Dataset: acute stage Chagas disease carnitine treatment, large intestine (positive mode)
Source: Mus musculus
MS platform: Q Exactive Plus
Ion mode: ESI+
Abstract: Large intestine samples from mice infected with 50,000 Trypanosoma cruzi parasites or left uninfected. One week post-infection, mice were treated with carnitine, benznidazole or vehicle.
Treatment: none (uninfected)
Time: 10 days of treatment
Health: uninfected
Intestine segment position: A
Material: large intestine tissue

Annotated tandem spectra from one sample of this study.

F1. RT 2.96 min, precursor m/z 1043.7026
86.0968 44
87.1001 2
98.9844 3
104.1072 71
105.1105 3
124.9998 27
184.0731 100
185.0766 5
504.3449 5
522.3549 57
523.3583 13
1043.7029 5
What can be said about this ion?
Ion formula C52H105N2O14P2+; adduct and structure open. Estimated probability 0.99.
Assigned peaks: 1043.7029: precursor | 504.3449: C26H51NO6P+ | 184.0731: C5H15NO4P+ | 124.9998: C2H6O4P+ | 104.1072: C5H14NO+ | 86.0968: C5H12N+

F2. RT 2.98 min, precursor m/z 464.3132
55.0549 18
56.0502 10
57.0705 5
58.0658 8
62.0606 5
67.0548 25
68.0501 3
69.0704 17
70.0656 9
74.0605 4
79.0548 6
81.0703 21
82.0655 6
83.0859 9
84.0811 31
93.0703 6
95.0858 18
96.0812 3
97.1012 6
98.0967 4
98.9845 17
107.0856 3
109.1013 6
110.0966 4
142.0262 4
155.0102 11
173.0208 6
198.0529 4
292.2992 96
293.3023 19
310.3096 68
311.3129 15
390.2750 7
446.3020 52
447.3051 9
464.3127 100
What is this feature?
Ion formula C23H47NO6P+; adduct and structure open. Class: Glycerophospholipids. Estimated probability 1.00.
Assigned peaks: 464.3127: precursor | 446.3020: C23H45NO5P+ (H2O lost) | 310.3096: C20H40NO+ | 292.2992: C20H38N+ | 173.0208: C3H10O6P+ | 155.0102: C3H8O5P+ | 142.0262: C2H9NO4P+ | 110.0966: C7H12N+ | 109.1013: C8H13+ | 98.9845: H4O4P+ | 98.0967: C6H12N+ | 97.1012: C7H13+ | 95.0858: C7H11+ | 93.0703: C7H9+ | 84.0811: C5H10N+ | 83.0859: C6H11+ | 82.0655: C5H8N+ | 81.0703: C6H9+ | 79.0548: C6H7+ | 70.0656: C4H8N+ | 69.0704: C5H9+ | 67.0548: C5H7+ | 62.0606: C2H8NO+ | 58.0658: C3H8N+ | 57.0705: C4H9+ | 56.0502: C3H6N+ | 55.0549: C4H7+

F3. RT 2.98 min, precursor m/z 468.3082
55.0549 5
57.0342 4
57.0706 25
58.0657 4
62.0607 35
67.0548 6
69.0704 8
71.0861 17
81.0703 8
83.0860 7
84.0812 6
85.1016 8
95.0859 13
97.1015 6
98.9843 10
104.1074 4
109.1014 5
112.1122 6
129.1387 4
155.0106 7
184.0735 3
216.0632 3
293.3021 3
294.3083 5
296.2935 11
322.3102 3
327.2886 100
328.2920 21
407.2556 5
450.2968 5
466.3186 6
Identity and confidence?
lysophosphatidylethanolamine; LPE 17:0; C22H46NO7P; [M+H]+.
Assigned peaks: 450.2968: C22H45NO6P+ (H2O lost) | 407.2556: C20H40O6P+ (C2H7NO lost) | 327.2886: C20H39O3+ | 155.0106: C3H8O5P+ | 112.1122: C7H14N+ | 109.1014: C8H13+ | 98.9843: H4O4P+ | 97.1015: C7H13+ | 95.0859: C7H11+ | 85.1016: C6H13+ | 84.0812: C5H10N+ | 83.0860: C6H11+ | 81.0703: C6H9+ | 71.0861: C5H11+ | 69.0704: C5H9+ | 67.0548: C5H7+ | 62.0607: C2H8NO+ | 57.0706: C4H9+ | 57.0342: C3H5O+ | 55.0549: C4H7+

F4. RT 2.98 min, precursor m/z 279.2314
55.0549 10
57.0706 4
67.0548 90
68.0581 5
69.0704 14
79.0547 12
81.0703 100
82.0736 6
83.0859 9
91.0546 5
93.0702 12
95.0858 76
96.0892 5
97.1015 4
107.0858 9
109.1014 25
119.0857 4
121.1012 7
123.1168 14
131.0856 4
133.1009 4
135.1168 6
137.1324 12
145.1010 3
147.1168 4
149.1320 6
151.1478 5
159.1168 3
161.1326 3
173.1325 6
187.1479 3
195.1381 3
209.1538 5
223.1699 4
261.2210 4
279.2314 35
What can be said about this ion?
Ion formula C18H31O2+; adduct and structure open. Class: Fatty Acyls. Estimated probability 1.00.
Assigned peaks: 279.2314: precursor | 209.1538: C13H21O2+ (C5H10 lost) | 151.1478: C11H19+ | 149.1320: C11H17+ | 147.1168: C11H15+ | 137.1324: C10H17+ | 135.1168: C10H15+ | 131.0856: C10H11+ | 123.1168: C9H15+ | 121.1012: C9H13+ | 119.0857: C9H11+ | 109.1014: C8H13+ | 107.0858: C8H11+ | 97.1015: C7H13+ | 95.0858: C7H11+ | 93.0702: C7H9+ | 91.0546: C7H7+ | 83.0859: C6H11+ | 81.0703: C6H9+ | 79.0547: C6H7+ | 69.0704: C5H9+ | 67.0548: C5H7+ | 55.0549: C4H7+

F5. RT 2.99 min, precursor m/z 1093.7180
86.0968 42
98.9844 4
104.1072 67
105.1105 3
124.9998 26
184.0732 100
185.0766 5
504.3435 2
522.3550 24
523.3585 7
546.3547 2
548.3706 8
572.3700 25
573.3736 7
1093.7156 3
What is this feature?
[2M+Na]+ of LPC 19:1, C27H54NO7P. This ion alone may not settle the call. Estimated probability 0.92.
Assigned peaks: 1093.7156: precursor | 104.1072: C5H14NO+ | 86.0968: C5H12N+

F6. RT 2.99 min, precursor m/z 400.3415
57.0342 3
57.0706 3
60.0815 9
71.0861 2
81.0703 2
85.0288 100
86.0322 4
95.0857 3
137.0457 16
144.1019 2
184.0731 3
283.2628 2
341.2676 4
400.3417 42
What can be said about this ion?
Ion formula C23H46NO4+; adduct and structure open. Class: Fatty Acyls. Estimated probability 1.00.
Assigned peaks: 400.3417: precursor | 85.0288: C4H5O2+ | 60.0815: C3H10N+

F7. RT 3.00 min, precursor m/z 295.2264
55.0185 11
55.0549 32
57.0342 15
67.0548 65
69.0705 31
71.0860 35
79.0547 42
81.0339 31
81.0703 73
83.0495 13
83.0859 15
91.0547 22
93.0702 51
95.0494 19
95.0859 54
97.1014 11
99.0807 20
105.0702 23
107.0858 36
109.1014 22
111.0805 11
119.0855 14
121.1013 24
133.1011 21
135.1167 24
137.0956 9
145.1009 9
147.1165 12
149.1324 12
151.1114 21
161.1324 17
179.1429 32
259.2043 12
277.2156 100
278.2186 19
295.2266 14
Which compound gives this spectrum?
Ion formula C18H31O3+; adduct and structure open. Estimated probability 1.00.
Assigned peaks: 295.2266: precursor | 277.2156: C18H29O2+ (H2O lost) | 179.1429: C12H19O+ | 161.1324: C12H17+ | 151.1114: C10H15O+ | 149.1324: C11H17+ | 147.1165: C11H15+ | 145.1009: C11H13+ | 137.0956: C9H13O+ | 135.1167: C10H15+ | 133.1011: C10H13+ | 121.1013: C9H13+ | 119.0855: C9H11+ | 111.0805: C7H11O+ | 109.1014: C8H13+ | 107.0858: C8H11+ | 105.0702: C8H9+ | 99.0807: C6H11O+ | 97.1014: C7H13+ | 95.0859: C7H11+ | 95.0494: C6H7O+ | 93.0702: C7H9+ | 91.0547: C7H7+ | 83.0859: C6H11+ | 83.0495: C5H7O+ | 81.0703: C6H9+ | 81.0339: C5H5O+ | 79.0547: C6H7+ | 71.0860: C5H11+ | 69.0705: C5H9+ | 67.0548: C5H7+ | 57.0342: C3H5O+ | 55.0549: C4H7+ | 55.0185: C3H3O+

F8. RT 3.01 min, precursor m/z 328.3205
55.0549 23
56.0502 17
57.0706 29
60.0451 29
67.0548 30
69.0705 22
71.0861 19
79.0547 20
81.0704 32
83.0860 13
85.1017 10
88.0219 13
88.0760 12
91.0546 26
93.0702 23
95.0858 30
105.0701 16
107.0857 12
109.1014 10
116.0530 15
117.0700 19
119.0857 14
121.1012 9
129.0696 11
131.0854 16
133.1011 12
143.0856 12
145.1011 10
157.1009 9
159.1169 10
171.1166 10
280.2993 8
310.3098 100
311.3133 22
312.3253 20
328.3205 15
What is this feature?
Ion formula C20H42NO2+; adduct and structure open. Estimated probability 1.00.
Assigned peaks: 328.3205: precursor | 310.3098: C20H40NO+ (H2O lost) | 280.2993: C19H38N+ (CH4O2 lost) | 133.1011: C10H13+ | 121.1012: C9H13+ | 119.0857: C9H11+ | 109.1014: C8H13+ | 107.0857: C8H11+ | 105.0701: C8H9+ | 95.0858: C7H11+ | 93.0702: C7H9+ | 91.0546: C7H7+ | 88.0760: C4H10NO+ | 85.1017: C6H13+ | 83.0860: C6H11+ | 81.0704: C6H9+ | 79.0547: C6H7+ | 71.0861: C5H11+ | 69.0705: C5H9+ | 67.0548: C5H7+ | 60.0451: C2H6NO+ | 57.0706: C4H9+ | 56.0502: C3H6N+ | 55.0549: C4H7+
